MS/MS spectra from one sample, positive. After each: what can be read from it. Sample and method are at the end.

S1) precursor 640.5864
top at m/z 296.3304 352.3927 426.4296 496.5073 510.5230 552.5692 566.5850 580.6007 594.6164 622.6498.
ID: The ion is C39H78NO5+. Class: Glycerolipids. Confidence 0.99. RT = 3795 s.
Peaks:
  m/z 566.5850 C37H76NO2+ (loss of C2H2O3)
  m/z 552.5692 C36H74NO2+ (loss of C3H4O3)
  m/z 510.5230 C33H68NO2+
  m/z 496.5073 C32H66NO2+
  m/z 426.4296 C27H56NO2+
  m/z 352.3927 C24H50N+
  m/z 296.3304 C20H42N+

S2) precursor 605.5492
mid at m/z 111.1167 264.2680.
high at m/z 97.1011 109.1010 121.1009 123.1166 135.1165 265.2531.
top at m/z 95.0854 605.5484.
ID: C39H73O4+; most likely C39H74O5 as [M+H-H2O]+. No structure assigned. Class: Glycerolipids. Confidence 0.95. RT = 3798 s.
Peaks:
  m/z 605.5484 C39H73O4+ precursor
  m/z 265.2531 C18H33O+
  m/z 135.1165 C10H15+
  m/z 123.1166 C9H15+
  m/z 121.1009 C9H13+
  m/z 111.1167 C8H15+
  m/z 109.1010 C8H13+
  m/z 97.1011 C7H13+
  m/z 95.0854 C7H11+

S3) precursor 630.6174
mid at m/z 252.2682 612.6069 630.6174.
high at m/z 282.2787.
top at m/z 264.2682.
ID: The ion is C42H80NO2+. Class: Sphingolipids. Confidence 1.00. RT = 3803 s.
Peaks:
  m/z 630.6174 C42H80NO2+ precursor
  m/z 612.6069 C42H78NO+ (loss of H2O)
  m/z 282.2787 C18H36NO+
  m/z 264.2682 C18H34N+
  m/z 252.2682 C17H34N+

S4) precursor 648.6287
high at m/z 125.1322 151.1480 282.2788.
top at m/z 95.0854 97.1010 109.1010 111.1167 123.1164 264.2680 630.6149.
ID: Lipid: Cer 18:1;O2/24:1 (C42H81NO3, [M+H]+). RT = 3806 s.
Peaks:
  m/z 630.6149 C42H80NO2+ (loss of H2O)
  m/z 282.2788 C18H36NO+
  m/z 264.2680 C18H34N+
  m/z 151.1480 C11H19+
  m/z 125.1322 C9H17+
  m/z 123.1164 C9H15+
  m/z 111.1167 C8H15+
  m/z 109.1010 C8H13+
  m/z 97.1010 C7H13+
  m/z 95.0854 C7H11+

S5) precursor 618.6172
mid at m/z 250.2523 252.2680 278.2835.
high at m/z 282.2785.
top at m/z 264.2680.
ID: [M+H-H2O]+ of Cer 18:1;O2/23:0, C41H81NO3 (rule-based lipid annotation). RT = 3865 s.
Peaks:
  m/z 282.2785 C18H36NO+
  m/z 278.2835 C19H36N+
  m/z 264.2680 C18H34N+
  m/z 252.2680 C17H34N+
  m/z 250.2523 C17H32N+

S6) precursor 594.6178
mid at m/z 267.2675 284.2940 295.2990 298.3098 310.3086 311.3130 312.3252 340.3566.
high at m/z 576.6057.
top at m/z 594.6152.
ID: C39H80NO2+; most likely C39H79NO2 as [M+H]+. No structure assigned. Confidence 0.87. RT = 3867 s.
Peaks:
  m/z 594.6152 C39H80NO2+ precursor
  m/z 576.6057 C39H78NO+ (loss of H2O)
  m/z 340.3566 C22H46NO+
  m/z 312.3252 C20H42NO+
  m/z 310.3086 C20H40NO+
  m/z 298.3098 C19H40NO+
  m/z 295.2990 C20H39O+
  m/z 284.2940 C18H38NO+
  m/z 267.2675 C18H35O+

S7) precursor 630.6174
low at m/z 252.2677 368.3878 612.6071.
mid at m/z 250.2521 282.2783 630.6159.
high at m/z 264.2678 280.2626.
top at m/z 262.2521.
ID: Fragments are those of a ceramide. Mass fits Cer 42:2;O2, C42H81NO3, as [M+H-H2O]+. RT = 3868 s.
Peaks:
  m/z 630.6159 C42H80NO2+ precursor
  m/z 612.6071 C42H78NO+ (loss of H2O)
  m/z 368.3878 C24H50NO+
  m/z 282.2783 C18H36NO+
  m/z 280.2626 C18H34NO+
  m/z 264.2678 C18H34N+
  m/z 262.2521 C18H32N+
  m/z 252.2677 C17H34N+
  m/z 250.2521 C17H32N+

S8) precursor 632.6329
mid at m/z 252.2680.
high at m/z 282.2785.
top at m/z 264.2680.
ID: Cer 18:1;O2/24:0, C42H83NO3, [M+H-H2O]+; ceramide by its class-specific fragments. RT = 3913 s.
Peaks:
  m/z 282.2785 C18H36NO+
  m/z 264.2680 C18H34N+
  m/z 252.2680 C17H34N+

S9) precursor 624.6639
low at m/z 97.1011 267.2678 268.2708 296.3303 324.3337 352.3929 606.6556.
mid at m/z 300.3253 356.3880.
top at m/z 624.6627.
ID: Formula only (level 4): C41H85NO2, [M+H]+. RT = 3950 s.
Peaks:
  m/z 624.6627 C41H86NO2+ precursor
  m/z 606.6556 C41H84NO+ (loss of H2O)
  m/z 356.3880 C23H50NO+
  m/z 352.3929 C24H50N+
  m/z 300.3253 C19H42NO+
  m/z 296.3303 C20H42N+
  m/z 267.2678 C18H35O+
  m/z 97.1011 C7H13+

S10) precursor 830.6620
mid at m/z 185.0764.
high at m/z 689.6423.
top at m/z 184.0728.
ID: The ion is C47H93NO8P+. Class: Glycerophospholipids. Confidence 0.97. RT = 3959 s.
Peaks:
  m/z 689.6423 C45H85O4+
  m/z 184.0728 C5H15NO4P+

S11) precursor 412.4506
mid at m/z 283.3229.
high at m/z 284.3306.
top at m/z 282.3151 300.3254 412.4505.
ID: C27H58NO+; most likely C27H58NO as [M]+. No structure assigned. Class: Organonitrogen compounds. Confidence 0.92. RT = 3985 s.
Peaks:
  m/z 412.4505 C27H58NO+ precursor
  m/z 300.3254 C19H42NO+
  m/z 284.3306 C19H42N+
  m/z 282.3151 C19H40N+

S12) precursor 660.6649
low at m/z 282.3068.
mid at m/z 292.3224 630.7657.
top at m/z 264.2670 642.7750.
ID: [M+H-H2O]+ of Cer 18:1;O2/26:0, C44H87NO3 (rule-based lipid annotation). RT = 4011 s.
Peaks:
  m/z 264.2670 C18H34N+

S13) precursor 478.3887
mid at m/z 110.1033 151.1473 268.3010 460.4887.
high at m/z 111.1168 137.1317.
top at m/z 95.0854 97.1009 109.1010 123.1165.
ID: The ion is C29H52NO4+. Confidence 1.00. RT = 4014 s.
Peaks:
  m/z 268.3010 C18H38N+
  m/z 151.1473 C11H19+
  m/z 137.1317 C10H17+
  m/z 123.1165 C9H15+
  m/z 111.1168 C8H15+
  m/z 109.1010 C8H13+
  m/z 97.1009 C7H13+
  m/z 95.0854 C7H11+

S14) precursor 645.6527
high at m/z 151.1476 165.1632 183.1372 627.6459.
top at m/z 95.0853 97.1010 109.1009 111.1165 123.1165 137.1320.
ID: Best ion formula, uncertain: C44H85O2+. Confidence 0.64. RT = 4022 s.
Peaks:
  m/z 627.6459 C44H83O+ (loss of H2O)
  m/z 183.1372 C11H19O2+
  m/z 165.1632 C12H21+
  m/z 151.1476 C11H19+
  m/z 137.1320 C10H17+
  m/z 123.1165 C9H15+
  m/z 111.1165 C8H15+
  m/z 109.1009 C8H13+
  m/z 97.1010 C7H13+
  m/z 95.0853 C7H11+

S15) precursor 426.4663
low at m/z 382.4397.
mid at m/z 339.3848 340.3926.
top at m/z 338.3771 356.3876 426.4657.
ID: The ion is C28H60NO+. Class: Organonitrogen compounds. Confidence 0.98. RT = 4057 s.
Peaks:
  m/z 426.4657 C28H60NO+ precursor
  m/z 382.4397 C26H56N+ (loss of C2H4O)
  m/z 356.3876 C23H50NO+ (loss of C5H10)
  m/z 340.3926 C23H50N+ (loss of C5H10O)
  m/z 338.3771 C23H48N+ (loss of C5H12O)

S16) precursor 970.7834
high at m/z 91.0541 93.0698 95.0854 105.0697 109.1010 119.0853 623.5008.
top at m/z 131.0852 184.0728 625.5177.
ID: [M+NH4]+ of TG 60:11, C63H100O6 (rule-based lipid annotation). Only the total of carbons and double bonds is known. RT = 4136 s.
Peaks:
  m/z 625.5177 C41H69O4+
  m/z 623.5008 C41H67O4+
  m/z 131.0852 C10H11+
  m/z 119.0853 C9H11+
  m/z 109.1010 C8H13+
  m/z 105.0697 C8H9+
  m/z 95.0854 C7H11+
  m/z 93.0698 C7H9+
  m/z 91.0541 C7H7+

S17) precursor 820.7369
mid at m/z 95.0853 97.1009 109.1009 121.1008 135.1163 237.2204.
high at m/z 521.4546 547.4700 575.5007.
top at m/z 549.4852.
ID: Lipid: TG 48:2 (C51H94O6, [M+NH4]+). Sum composition; the individual chains are not resolved. RT = 4156 s.
Peaks:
  m/z 575.5007 C37H67O4+
  m/z 549.4852 C35H65O4+
  m/z 547.4700 C35H63O4+
  m/z 521.4546 C33H61O4+
  m/z 237.2204 C16H29O+
  m/z 135.1163 C10H15+
  m/z 121.1008 C9H13+
  m/z 109.1009 C8H13+
  m/z 97.1009 C7H13+
  m/z 95.0853 C7H11+

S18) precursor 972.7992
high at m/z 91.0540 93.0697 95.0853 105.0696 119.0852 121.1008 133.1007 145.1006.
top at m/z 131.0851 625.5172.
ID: Lipid: TG 60:10 (C63H102O6, [M+NH4]+). RT = 4157 s.
Peaks:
  m/z 625.5172 C41H69O4+
  m/z 145.1006 C11H13+
  m/z 133.1007 C10H13+
  m/z 131.0851 C10H11+
  m/z 121.1008 C9H13+
  m/z 119.0852 C9H11+
  m/z 105.0696 C8H9+
  m/z 95.0853 C7H11+
  m/z 93.0697 C7H9+
  m/z 91.0540 C7H7+

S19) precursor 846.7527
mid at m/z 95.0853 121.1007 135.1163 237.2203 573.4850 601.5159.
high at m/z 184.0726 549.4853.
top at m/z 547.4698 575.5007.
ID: [M+NH4]+ of TG 50:3, C53H96O6 (rule-based lipid annotation). Only the total of carbons and double bonds is known. RT = 4162 s.
Peaks:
  m/z 601.5159 C39H69O4+
  m/z 575.5007 C37H67O4+
  m/z 573.4850 C37H65O4+
  m/z 549.4853 C35H65O4+
  m/z 547.4698 C35H63O4+
  m/z 237.2203 C16H29O+
  m/z 135.1163 C10H15+
  m/z 121.1007 C9H13+
  m/z 95.0853 C7H11+

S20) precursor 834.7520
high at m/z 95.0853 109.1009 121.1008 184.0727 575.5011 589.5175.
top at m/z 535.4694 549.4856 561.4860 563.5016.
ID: Lipid: TG 49:2 (C52H96O6, [M+NH4]+). RT = 4189 s.
Peaks:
  m/z 589.5175 C38H69O4+
  m/z 575.5011 C37H67O4+
  m/z 563.5016 C36H67O4+
  m/z 561.4860 C36H65O4+
  m/z 549.4856 C35H65O4+
  m/z 535.4694 C34H63O4+
  m/z 121.1008 C9H13+
  m/z 109.1009 C8H13+
  m/z 95.0853 C7H11+

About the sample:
Organism: Homo sapiens
Instrument: LTQ Orbitrap Velos
Material: primary lung fibroblasts
Treatment: mock infection (control)
Time: 12 h
Method: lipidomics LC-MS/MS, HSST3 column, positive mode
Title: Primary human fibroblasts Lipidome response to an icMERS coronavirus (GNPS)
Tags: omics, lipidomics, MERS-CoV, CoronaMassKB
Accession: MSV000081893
